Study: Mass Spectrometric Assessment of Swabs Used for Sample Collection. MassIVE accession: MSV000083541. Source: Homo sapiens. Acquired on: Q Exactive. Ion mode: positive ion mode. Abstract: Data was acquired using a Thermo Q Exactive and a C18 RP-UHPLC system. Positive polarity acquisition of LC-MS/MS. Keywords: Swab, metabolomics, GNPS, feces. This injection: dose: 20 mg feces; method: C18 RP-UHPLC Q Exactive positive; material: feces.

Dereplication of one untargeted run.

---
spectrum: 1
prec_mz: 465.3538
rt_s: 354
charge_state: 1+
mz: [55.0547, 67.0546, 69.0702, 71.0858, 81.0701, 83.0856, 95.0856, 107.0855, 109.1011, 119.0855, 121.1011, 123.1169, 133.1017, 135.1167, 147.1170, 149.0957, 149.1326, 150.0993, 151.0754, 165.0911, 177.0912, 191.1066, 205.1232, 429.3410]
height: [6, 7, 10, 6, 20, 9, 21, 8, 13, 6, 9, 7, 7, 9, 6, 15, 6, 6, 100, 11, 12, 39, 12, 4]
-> Ion C28H49O5+, likely [M+H]+ of C28H48O5; structure open. Class: Prenol lipids.
Peak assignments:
- 205.1232 = C13H17O2+
- 191.1066 = C12H15O2+
- 177.0912 = C11H13O2+
- 165.0911 = C10H13O2+
- 151.0754 = C9H11O2+
- 149.1326 = C11H17+
- 149.0957 = C10H13O+
- 147.1170 = C11H15+
- 135.1167 = C10H15+
- 133.1017 = C10H13+
- 123.1169 = C9H15+
- 121.1011 = C9H13+
- 119.0855 = C9H11+
- 109.1011 = C8H13+
- 107.0855 = C8H11+
- 95.0856 = C7H11+
- 83.0856 = C6H11+
- 81.0701 = C6H9+
- 71.0858 = C5H11+
- 69.0702 = C5H9+
- 67.0546 = C5H7+
- 55.0547 = C4H7+
Structure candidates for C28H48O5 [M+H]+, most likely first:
- Cc1c(O)cc2c(c1C)OC(C)(CCCC(C)CCCC(C)(O)CCC(O)C(C)(C)O)CC2 (in silico) (0.13)
- other (0.87)

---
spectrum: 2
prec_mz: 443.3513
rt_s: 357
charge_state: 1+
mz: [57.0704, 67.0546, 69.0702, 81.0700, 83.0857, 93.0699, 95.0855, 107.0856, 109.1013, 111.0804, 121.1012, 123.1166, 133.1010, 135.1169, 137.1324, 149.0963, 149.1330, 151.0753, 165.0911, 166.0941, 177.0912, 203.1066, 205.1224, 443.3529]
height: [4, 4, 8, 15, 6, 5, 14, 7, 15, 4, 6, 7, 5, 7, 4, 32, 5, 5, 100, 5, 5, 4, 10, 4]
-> The ion is C29H47O3+.
Peak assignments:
- 443.3529 = C29H47O3+ (precursor)
- 205.1224 = C13H17O2+
- 203.1066 = C13H15O2+
- 177.0912 = C11H13O2+
- 165.0911 = C10H13O2+
- 151.0753 = C9H11O2+
- 149.1330 = C11H17+
- 149.0963 = C10H13O+
- 137.1324 = C10H17+
- 135.1169 = C10H15+
- 133.1010 = C10H13+
- 123.1166 = C9H15+
- 121.1012 = C9H13+
- 111.0804 = C7H11O+
- 109.1013 = C8H13+
- 107.0856 = C8H11+
- 95.0855 = C7H11+
- 93.0699 = C7H9+
- 83.0857 = C6H11+
- 81.0700 = C6H9+
- 69.0702 = C5H9+
- 67.0546 = C5H7+
- 57.0704 = C4H9+

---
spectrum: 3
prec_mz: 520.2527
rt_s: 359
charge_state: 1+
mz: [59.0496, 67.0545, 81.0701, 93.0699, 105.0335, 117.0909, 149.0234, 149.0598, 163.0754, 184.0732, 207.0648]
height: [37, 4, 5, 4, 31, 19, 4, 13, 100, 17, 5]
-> Ion C27H38NO9+, likely [M+NH4]+ of C27H34O9; structure open. Class: Benzene and substituted derivatives.
Peak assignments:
- 207.0648 = C11H11O4+
- 184.0732 = C9H12O4+•
- 163.0754 = C10H11O2+
- 149.0598 = C9H9O2+
- 149.0234 = C8H5O3+
- 117.0909 = C6H13O2+
- 105.0335 = C7H5O+
- 93.0699 = C7H9+
- 81.0701 = C6H9+
- 67.0545 = C5H7+
- 59.0496 = C3H7O+

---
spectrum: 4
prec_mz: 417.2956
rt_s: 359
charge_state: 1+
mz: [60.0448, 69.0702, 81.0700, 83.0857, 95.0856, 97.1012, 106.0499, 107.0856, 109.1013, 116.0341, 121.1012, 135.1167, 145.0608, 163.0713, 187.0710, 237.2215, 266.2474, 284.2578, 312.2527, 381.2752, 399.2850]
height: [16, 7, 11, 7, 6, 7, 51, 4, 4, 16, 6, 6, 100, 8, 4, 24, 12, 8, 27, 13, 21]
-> Ion C21H41N2O6+, likely [M+H]+ of C21H40N2O6; structure open. Class: Carboxylic acids and derivatives.
Peak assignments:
- 399.2850 = C21H39N2O5+
- 381.2752 = C21H37N2O4+
- 312.2527 = C18H34NO3+
- 284.2578 = C17H34NO2+
- 266.2474 = C17H32NO+
- 237.2215 = C16H29O+
- 187.0710 = C7H11N2O4+
- 163.0713 = C5H11N2O4+
- 145.0608 = C5H9N2O3+
- 135.1167 = C10H15+
- 121.1012 = C9H13+
- 116.0341 = C4H6NO3+
- 109.1013 = C8H13+
- 107.0856 = C8H11+
- 106.0499 = C3H8NO3+
- 97.1012 = C7H13+
- 95.0856 = C7H11+
- 83.0857 = C6H11+
- 81.0700 = C6H9+
- 69.0702 = C5H9+
- 60.0448 = C2H6NO+
Structure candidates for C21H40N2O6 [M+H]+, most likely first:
- CCCCCCCCCCCCCC(O)CC(=O)NCC(=O)NC(CO)C(=O)O (in silico) (0.15)
- CC(C)CCCCCCCCCCC(O)CC(=O)NCC(=O)NC(CO)C(=O)O (in silico) (0.06)
- other (0.79)

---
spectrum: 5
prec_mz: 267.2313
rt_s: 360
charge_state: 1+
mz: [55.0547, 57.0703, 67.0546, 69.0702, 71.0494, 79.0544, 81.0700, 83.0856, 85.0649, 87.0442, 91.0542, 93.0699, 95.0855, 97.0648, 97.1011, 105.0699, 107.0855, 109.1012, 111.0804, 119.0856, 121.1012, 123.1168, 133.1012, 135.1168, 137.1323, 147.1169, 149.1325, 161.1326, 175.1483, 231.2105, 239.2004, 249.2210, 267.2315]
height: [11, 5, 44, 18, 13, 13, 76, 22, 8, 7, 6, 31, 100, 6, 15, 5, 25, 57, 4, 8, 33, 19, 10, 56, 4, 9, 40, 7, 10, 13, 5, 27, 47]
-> The ion is C17H31O2+.
Peak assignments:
- 267.2315 = C17H31O2+ (precursor)
- 249.2210 = C17H29O+
- 239.2004 = C15H27O2+
- 231.2105 = C17H27+
- 149.1325 = C11H17+
- 137.1323 = C10H17+
- 135.1168 = C10H15+
- 133.1012 = C10H13+
- 123.1168 = C9H15+
- 121.1012 = C9H13+
- 119.0856 = C9H11+
- 111.0804 = C7H11O+
- 109.1012 = C8H13+
- 107.0855 = C8H11+
- 105.0699 = C8H9+
- 97.1011 = C7H13+
- 97.0648 = C6H9O+
- 95.0855 = C7H11+
- 93.0699 = C7H9+
- 91.0542 = C7H7+
- 87.0442 = C4H7O2+
- 85.0649 = C5H9O+
- 83.0856 = C6H11+
- 81.0700 = C6H9+
- 79.0544 = C6H7+
- 71.0494 = C4H7O+
- 69.0702 = C5H9+
- 67.0546 = C5H7+
- 57.0703 = C4H9+
- 55.0547 = C4H7+

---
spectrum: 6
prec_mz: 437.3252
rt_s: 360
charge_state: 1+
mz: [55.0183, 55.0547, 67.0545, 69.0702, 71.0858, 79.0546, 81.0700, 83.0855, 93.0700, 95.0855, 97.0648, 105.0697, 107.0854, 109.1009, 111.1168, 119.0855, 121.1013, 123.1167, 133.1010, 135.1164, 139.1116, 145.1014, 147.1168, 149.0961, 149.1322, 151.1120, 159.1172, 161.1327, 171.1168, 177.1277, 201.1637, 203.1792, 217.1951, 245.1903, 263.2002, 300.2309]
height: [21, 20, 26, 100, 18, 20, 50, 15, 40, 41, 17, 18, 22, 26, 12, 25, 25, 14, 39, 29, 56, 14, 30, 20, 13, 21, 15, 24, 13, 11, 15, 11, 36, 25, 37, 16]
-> Best ion formula, uncertain: C26H45O5+.
Peak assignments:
- 263.2002 = C17H27O2+
- 245.1903 = C17H25O+
- 217.1951 = C16H25+
- 203.1792 = C15H23+
- 201.1637 = C15H21+
- 177.1277 = C12H17O+
- 171.1168 = C13H15+
- 161.1327 = C12H17+
- 159.1172 = C12H15+
- 151.1120 = C10H15O+
- 149.1322 = C11H17+
- 149.0961 = C10H13O+
- 147.1168 = C11H15+
- 145.1014 = C11H13+
- 139.1116 = C9H15O+
- 135.1164 = C10H15+
- 133.1010 = C10H13+
- 123.1167 = C9H15+
- 121.1013 = C9H13+
- 119.0855 = C9H11+
- 111.1168 = C8H15+
- 109.1009 = C8H13+
- 107.0854 = C8H11+
- 105.0697 = C8H9+
- 97.0648 = C6H9O+
- 95.0855 = C7H11+
- 93.0700 = C7H9+
- 83.0855 = C6H11+
- 81.0700 = C6H9+
- 79.0546 = C6H7+
- 71.0858 = C5H11+
- 69.0702 = C5H9+
- 67.0545 = C5H7+
- 55.0547 = C4H7+
- 55.0183 = C3H3O+

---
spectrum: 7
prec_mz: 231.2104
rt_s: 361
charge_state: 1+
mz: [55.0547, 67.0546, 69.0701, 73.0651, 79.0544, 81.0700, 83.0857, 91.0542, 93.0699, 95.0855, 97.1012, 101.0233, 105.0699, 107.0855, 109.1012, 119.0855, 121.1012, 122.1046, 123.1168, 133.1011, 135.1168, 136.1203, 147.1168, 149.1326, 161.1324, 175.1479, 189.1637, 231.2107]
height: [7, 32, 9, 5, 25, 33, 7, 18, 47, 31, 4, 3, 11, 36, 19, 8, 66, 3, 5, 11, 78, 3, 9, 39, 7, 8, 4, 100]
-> The ion is C17H27+.
Peak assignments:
- 231.2107 = C17H27+ (precursor)
- 189.1637 = C14H21+
- 175.1479 = C13H19+
- 161.1324 = C12H17+
- 149.1326 = C11H17+
- 147.1168 = C11H15+
- 135.1168 = C10H15+
- 133.1011 = C10H13+
- 123.1168 = C9H15+
- 121.1012 = C9H13+
- 119.0855 = C9H11+
- 109.1012 = C8H13+
- 107.0855 = C8H11+
- 105.0699 = C8H9+
- 97.1012 = C7H13+
- 95.0855 = C7H11+
- 93.0699 = C7H9+
- 91.0542 = C7H7+
- 83.0857 = C6H11+
- 81.0700 = C6H9+
- 79.0544 = C6H7+
- 69.0701 = C5H9+
- 67.0546 = C5H7+
- 55.0547 = C4H7+

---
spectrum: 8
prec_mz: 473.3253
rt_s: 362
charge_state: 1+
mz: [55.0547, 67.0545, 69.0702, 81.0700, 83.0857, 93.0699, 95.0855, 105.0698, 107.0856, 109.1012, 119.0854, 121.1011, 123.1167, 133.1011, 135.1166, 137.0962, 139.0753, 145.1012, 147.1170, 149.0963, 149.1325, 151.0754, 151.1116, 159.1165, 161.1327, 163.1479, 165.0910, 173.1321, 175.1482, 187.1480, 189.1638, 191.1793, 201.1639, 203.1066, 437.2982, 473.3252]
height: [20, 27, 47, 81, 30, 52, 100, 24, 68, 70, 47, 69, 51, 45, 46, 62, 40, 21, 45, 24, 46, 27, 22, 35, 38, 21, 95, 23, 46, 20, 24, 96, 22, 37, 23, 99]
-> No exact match. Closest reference: 11-Keto-beta-boswellic acid, CC1CCC2(C)CCC3(C)C(=CC(=O)C4C5(C)CCC(O)C(C)(C(=O)O)C5CCC43C)C2C1C ([M+H]+ 471.3469), shifted by +1.9793 (+O -CH2). Likely C29H44O5, observed as [M+H]+. Treat the relationship as a lead only.
Peak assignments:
- 473.3252 = C29H45O5+ (precursor)
- 203.1066 = C13H15O2+
- 191.1793 = C14H23+
- 187.1480 = C14H19+
- 175.1482 = C13H19+
- 173.1321 = C13H17+
- 165.0910 = C10H13O2+
- 163.1479 = C12H19+
- 161.1327 = C12H17+
- 159.1165 = C12H15+
- 151.1116 = C10H15O+
- 151.0754 = C9H11O2+
- 149.1325 = C11H17+
- 149.0963 = C10H13O+
- 147.1170 = C11H15+
- 145.1012 = C11H13+
- 139.0753 = C8H11O2+
- 137.0962 = C9H13O+
- 135.1166 = C10H15+
- 133.1011 = C10H13+
- 123.1167 = C9H15+
- 121.1011 = C9H13+
- 119.0854 = C9H11+
- 109.1012 = C8H13+
- 107.0856 = C8H11+
- 105.0698 = C8H9+
- 95.0855 = C7H11+
- 93.0699 = C7H9+
- 83.0857 = C6H11+
- 81.0700 = C6H9+
- 69.0702 = C5H9+
- 67.0545 = C5H7+
- 55.0547 = C4H7+

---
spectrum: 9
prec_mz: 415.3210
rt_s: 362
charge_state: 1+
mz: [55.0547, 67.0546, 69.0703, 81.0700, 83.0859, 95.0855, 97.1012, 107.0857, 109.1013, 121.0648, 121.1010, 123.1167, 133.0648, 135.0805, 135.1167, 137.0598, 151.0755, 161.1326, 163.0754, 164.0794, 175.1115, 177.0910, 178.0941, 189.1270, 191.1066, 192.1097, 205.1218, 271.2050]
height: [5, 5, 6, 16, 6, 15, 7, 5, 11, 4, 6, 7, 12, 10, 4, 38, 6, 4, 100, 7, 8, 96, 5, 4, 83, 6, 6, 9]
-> The ion is C27H43O3+. Class: Prenol lipids.
Peak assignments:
- 271.2050 = C19H27O+
- 205.1218 = C13H17O2+
- 191.1066 = C12H15O2+
- 189.1270 = C13H17O+
- 177.0910 = C11H13O2+
- 175.1115 = C12H15O+
- 163.0754 = C10H11O2+
- 161.1326 = C12H17+
- 151.0755 = C9H11O2+
- 137.0598 = C8H9O2+
- 135.1167 = C10H15+
- 135.0805 = C9H11O+
- 133.0648 = C9H9O+
- 123.1167 = C9H15+
- 121.1010 = C9H13+
- 121.0648 = C8H9O+
- 109.1013 = C8H13+
- 107.0857 = C8H11+
- 97.1012 = C7H13+
- 95.0855 = C7H11+
- 83.0859 = C6H11+
- 81.0700 = C6H9+
- 69.0703 = C5H9+
- 67.0546 = C5H7+
- 55.0547 = C4H7+

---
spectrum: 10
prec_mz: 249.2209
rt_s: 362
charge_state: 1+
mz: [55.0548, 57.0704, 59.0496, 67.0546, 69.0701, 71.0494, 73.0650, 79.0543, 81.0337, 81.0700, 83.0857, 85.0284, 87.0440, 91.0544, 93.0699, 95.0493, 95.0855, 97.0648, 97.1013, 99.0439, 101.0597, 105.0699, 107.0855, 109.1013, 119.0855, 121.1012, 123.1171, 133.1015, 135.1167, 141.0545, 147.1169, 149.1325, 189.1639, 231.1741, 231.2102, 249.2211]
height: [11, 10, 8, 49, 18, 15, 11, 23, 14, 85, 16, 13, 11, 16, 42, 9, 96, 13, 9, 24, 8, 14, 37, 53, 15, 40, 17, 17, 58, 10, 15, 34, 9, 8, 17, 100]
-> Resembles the [M+H-H2O]+ spectrum of FA 18:2 (m/z 263.2369); the precursor differs by -CH2. Ion formula C17H29O+. The link is tentative. May be an in-source fragment of 5.
Peak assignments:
- 249.2211 = C17H29O+ (precursor)
- 149.1325 = C11H17+
- 147.1169 = C11H15+
- 135.1167 = C10H15+
- 133.1015 = C10H13+
- 123.1171 = C9H15+
- 121.1012 = C9H13+
- 119.0855 = C9H11+
- 109.1013 = C8H13+
- 107.0855 = C8H11+
- 105.0699 = C8H9+
- 97.1013 = C7H13+
- 97.0648 = C6H9O+
- 95.0855 = C7H11+
- 95.0493 = C6H7O+
- 93.0699 = C7H9+
- 91.0544 = C7H7+
- 83.0857 = C6H11+
- 81.0700 = C6H9+
- 81.0337 = C5H5O+
- 79.0543 = C6H7+
- 71.0494 = C4H7O+
- 69.0701 = C5H9+
- 67.0546 = C5H7+
- 57.0704 = C4H9+
- 55.0548 = C4H7+

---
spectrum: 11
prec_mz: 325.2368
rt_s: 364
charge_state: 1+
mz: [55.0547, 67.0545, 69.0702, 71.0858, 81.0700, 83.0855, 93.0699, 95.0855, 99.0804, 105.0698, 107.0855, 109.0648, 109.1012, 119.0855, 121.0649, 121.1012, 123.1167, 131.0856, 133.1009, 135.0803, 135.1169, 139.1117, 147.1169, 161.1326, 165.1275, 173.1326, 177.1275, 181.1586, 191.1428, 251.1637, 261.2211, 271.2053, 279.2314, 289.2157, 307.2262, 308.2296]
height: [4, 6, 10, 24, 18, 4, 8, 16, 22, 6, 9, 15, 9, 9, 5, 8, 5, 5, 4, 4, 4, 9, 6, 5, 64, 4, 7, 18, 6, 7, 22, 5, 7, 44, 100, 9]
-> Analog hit: FA 18:2;O | [M+H]+ | delta +27.9949 | +CO. Likely C19H32O4, observed as [M+H]+. The link is tentative.
Peak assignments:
- 307.2262 = C19H31O3+
- 289.2157 = C19H29O2+
- 279.2314 = C18H31O2+
- 271.2053 = C19H27O+
- 261.2211 = C18H29O+
- 251.1637 = C15H23O3+
- 191.1428 = C13H19O+
- 181.1586 = C12H21O+
- 177.1275 = C12H17O+
- 173.1326 = C13H17+
- 165.1275 = C11H17O+
- 161.1326 = C12H17+
- 147.1169 = C11H15+
- 139.1117 = C9H15O+
- 135.1169 = C10H15+
- 135.0803 = C9H11O+
- 133.1009 = C10H13+
- 131.0856 = C10H11+
- 123.1167 = C9H15+
- 121.1012 = C9H13+
- 121.0649 = C8H9O+
- 119.0855 = C9H11+
- 109.1012 = C8H13+
- 109.0648 = C7H9O+
- 107.0855 = C8H11+
- 105.0698 = C8H9+
- 99.0804 = C6H11O+
- 95.0855 = C7H11+
- 93.0699 = C7H9+
- 83.0855 = C6H11+
- 81.0700 = C6H9+

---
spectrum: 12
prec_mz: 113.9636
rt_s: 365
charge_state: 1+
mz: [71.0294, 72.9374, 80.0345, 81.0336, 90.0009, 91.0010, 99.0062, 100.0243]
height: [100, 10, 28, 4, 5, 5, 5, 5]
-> No confident match or formula.

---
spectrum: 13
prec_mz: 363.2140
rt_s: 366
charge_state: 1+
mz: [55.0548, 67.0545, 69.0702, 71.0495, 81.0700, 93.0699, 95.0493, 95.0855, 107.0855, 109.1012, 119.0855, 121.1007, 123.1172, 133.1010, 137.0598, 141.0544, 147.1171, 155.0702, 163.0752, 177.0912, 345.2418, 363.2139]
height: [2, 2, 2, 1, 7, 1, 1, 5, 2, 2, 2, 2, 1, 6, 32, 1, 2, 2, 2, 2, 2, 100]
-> The ion is C19H32NaO5+. Another ion of the same compound would help confirm this.
Peak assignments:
- 363.2139 = C19H32NaO5+ (precursor)
- 177.0912 = C11H13O2+
- 163.0752 = C10H11O2+
- 155.0702 = C8H11O3+
- 147.1171 = C11H15+
- 141.0544 = C7H9O3+
- 137.0598 = C8H9O2+
- 133.1010 = C10H13+
- 123.1172 = C9H15+
- 121.1007 = C9H13+
- 119.0855 = C9H11+
- 109.1012 = C8H13+
- 107.0855 = C8H11+
- 95.0855 = C7H11+
- 95.0493 = C6H7O+
- 93.0699 = C7H9+
- 81.0700 = C6H9+
- 71.0495 = C4H7O+
- 69.0702 = C5H9+
- 67.0545 = C5H7+
- 55.0548 = C4H7+

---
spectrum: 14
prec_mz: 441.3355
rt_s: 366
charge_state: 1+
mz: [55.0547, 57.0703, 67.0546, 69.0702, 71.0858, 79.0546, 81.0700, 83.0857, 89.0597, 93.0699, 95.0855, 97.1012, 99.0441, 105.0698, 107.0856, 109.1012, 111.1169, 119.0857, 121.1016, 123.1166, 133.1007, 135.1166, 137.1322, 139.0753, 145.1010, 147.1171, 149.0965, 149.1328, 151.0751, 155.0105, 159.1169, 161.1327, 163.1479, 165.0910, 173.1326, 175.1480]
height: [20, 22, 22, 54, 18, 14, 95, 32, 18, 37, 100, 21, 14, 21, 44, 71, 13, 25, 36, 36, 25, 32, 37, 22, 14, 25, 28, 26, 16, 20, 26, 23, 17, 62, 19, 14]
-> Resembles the [M+H-H2O]+ spectrum of enoxolone (CC1(C(=O)O)CCC2(C)CCC3(C)C(=CC(=O)C4C5(C)CCC(O)C(C)(C)C5CCC43C)C2C1, m/z 453.3363); the precursor differs by -C. Ion formula C29H45O3+. The formula is firmer than the structure.
Peak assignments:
- 175.1480 = C13H19+
- 173.1326 = C13H17+
- 163.1479 = C12H19+
- 161.1327 = C12H17+
- 159.1169 = C12H15+
- 149.1328 = C11H17+
- 149.0965 = C10H13O+
- 147.1171 = C11H15+
- 145.1010 = C11H13+
- 137.1322 = C10H17+
- 135.1166 = C10H15+
- 133.1007 = C10H13+
- 123.1166 = C9H15+
- 121.1016 = C9H13+
- 119.0857 = C9H11+
- 111.1169 = C8H15+
- 109.1012 = C8H13+
- 107.0856 = C8H11+
- 105.0698 = C8H9+
- 97.1012 = C7H13+
- 95.0855 = C7H11+
- 93.0699 = C7H9+
- 83.0857 = C6H11+
- 81.0700 = C6H9+
- 79.0546 = C6H7+
- 71.0858 = C5H11+
- 69.0702 = C5H9+
- 67.0546 = C5H7+
- 57.0703 = C4H9+
- 55.0547 = C4H7+

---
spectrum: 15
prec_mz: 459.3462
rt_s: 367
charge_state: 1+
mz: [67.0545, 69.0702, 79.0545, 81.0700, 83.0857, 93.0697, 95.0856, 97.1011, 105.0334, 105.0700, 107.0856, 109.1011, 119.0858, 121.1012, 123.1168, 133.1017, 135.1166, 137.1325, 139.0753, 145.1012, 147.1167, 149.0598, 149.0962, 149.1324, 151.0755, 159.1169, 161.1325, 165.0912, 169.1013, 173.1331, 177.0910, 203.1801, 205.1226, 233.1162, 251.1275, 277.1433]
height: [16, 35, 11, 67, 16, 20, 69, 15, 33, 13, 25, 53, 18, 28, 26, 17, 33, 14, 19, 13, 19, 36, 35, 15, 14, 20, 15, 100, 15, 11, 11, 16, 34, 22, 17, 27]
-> The ion is C29H47O4+. Class: Prenol lipids.
Peak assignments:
- 277.1433 = C16H21O4+
- 251.1275 = C14H19O4+
- 233.1162 = C14H17O3+
- 205.1226 = C13H17O2+
- 203.1801 = C15H23+
- 177.0910 = C11H13O2+
- 173.1331 = C13H17+
- 169.1013 = C13H13+
- 165.0912 = C10H13O2+
- 161.1325 = C12H17+
- 159.1169 = C12H15+
- 151.0755 = C9H11O2+
- 149.1324 = C11H17+
- 149.0962 = C10H13O+
- 149.0598 = C9H9O2+
- 147.1167 = C11H15+
- 145.1012 = C11H13+
- 139.0753 = C8H11O2+
- 137.1325 = C10H17+
- 135.1166 = C10H15+
- 133.1017 = C10H13+
- 123.1168 = C9H15+
- 121.1012 = C9H13+
- 119.0858 = C9H11+
- 109.1011 = C8H13+
- 107.0856 = C8H11+
- 105.0700 = C8H9+
- 105.0334 = C7H5O+
- 97.1011 = C7H13+
- 95.0856 = C7H11+
- 93.0697 = C7H9+
- 83.0857 = C6H11+
- 81.0700 = C6H9+
- 79.0545 = C6H7+
- 69.0702 = C5H9+
- 67.0545 = C5H7+

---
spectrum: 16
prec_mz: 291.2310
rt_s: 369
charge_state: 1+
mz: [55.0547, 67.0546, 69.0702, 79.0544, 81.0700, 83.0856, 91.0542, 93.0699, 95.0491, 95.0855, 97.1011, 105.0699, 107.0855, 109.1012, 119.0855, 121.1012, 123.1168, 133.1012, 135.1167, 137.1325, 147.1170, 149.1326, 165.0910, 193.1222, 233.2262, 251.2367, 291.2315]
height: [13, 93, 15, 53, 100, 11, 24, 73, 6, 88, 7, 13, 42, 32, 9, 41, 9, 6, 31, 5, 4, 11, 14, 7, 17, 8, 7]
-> The ion is C19H31O2+.
Peak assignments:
- 291.2315 = C19H31O2+ (precursor)
- 233.2262 = C17H29+
- 193.1222 = C12H17O2+
- 165.0910 = C10H13O2+
- 149.1326 = C11H17+
- 147.1170 = C11H15+
- 137.1325 = C10H17+
- 135.1167 = C10H15+
- 133.1012 = C10H13+
- 123.1168 = C9H15+
- 121.1012 = C9H13+
- 119.0855 = C9H11+
- 109.1012 = C8H13+
- 107.0855 = C8H11+
- 105.0699 = C8H9+
- 97.1011 = C7H13+
- 95.0855 = C7H11+
- 95.0491 = C6H7O+
- 93.0699 = C7H9+
- 91.0542 = C7H7+
- 83.0856 = C6H11+
- 81.0700 = C6H9+
- 79.0544 = C6H7+
- 69.0702 = C5H9+
- 67.0546 = C5H7+
- 55.0547 = C4H7+

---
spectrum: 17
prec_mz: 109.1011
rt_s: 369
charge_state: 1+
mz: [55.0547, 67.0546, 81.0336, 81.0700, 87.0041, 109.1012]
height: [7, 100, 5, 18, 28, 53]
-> The ion is C8H13+.
Peak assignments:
- 109.1012 = C8H13+ (precursor)
- 81.0700 = C6H9+
- 67.0546 = C5H7+
- 55.0547 = C4H7+

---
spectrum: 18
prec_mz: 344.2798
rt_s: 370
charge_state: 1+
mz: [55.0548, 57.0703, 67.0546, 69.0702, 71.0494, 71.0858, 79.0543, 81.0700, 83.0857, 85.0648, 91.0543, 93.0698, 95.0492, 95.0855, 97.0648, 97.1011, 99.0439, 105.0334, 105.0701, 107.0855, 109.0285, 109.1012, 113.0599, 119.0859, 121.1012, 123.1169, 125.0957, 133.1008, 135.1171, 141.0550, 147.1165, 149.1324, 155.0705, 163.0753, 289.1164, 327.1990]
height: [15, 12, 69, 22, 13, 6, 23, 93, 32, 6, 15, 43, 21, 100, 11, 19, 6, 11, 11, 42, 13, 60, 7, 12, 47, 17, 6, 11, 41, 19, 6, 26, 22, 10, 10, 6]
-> The ion is C19H38NO4+.
Peak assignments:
- 163.0753 = C10H11O2+
- 155.0705 = C8H11O3+
- 149.1324 = C11H17+
- 147.1165 = C11H15+
- 141.0550 = C7H9O3+
- 135.1171 = C10H15+
- 133.1008 = C10H13+
- 125.0957 = C8H13O+
- 123.1169 = C9H15+
- 121.1012 = C9H13+
- 119.0859 = C9H11+
- 113.0599 = C6H9O2+
- 109.1012 = C8H13+
- 109.0285 = C6H5O2+
- 107.0855 = C8H11+
- 105.0701 = C8H9+
- 105.0334 = C7H5O+
- 99.0439 = C5H7O2+
- 97.1011 = C7H13+
- 97.0648 = C6H9O+
- 95.0855 = C7H11+
- 95.0492 = C6H7O+
- 93.0698 = C7H9+
- 91.0543 = C7H7+
- 85.0648 = C5H9O+
- 83.0857 = C6H11+
- 81.0700 = C6H9+
- 79.0543 = C6H7+
- 71.0858 = C5H11+
- 71.0494 = C4H7O+
- 69.0702 = C5H9+
- 67.0546 = C5H7+
- 57.0703 = C4H9+
- 55.0548 = C4H7+
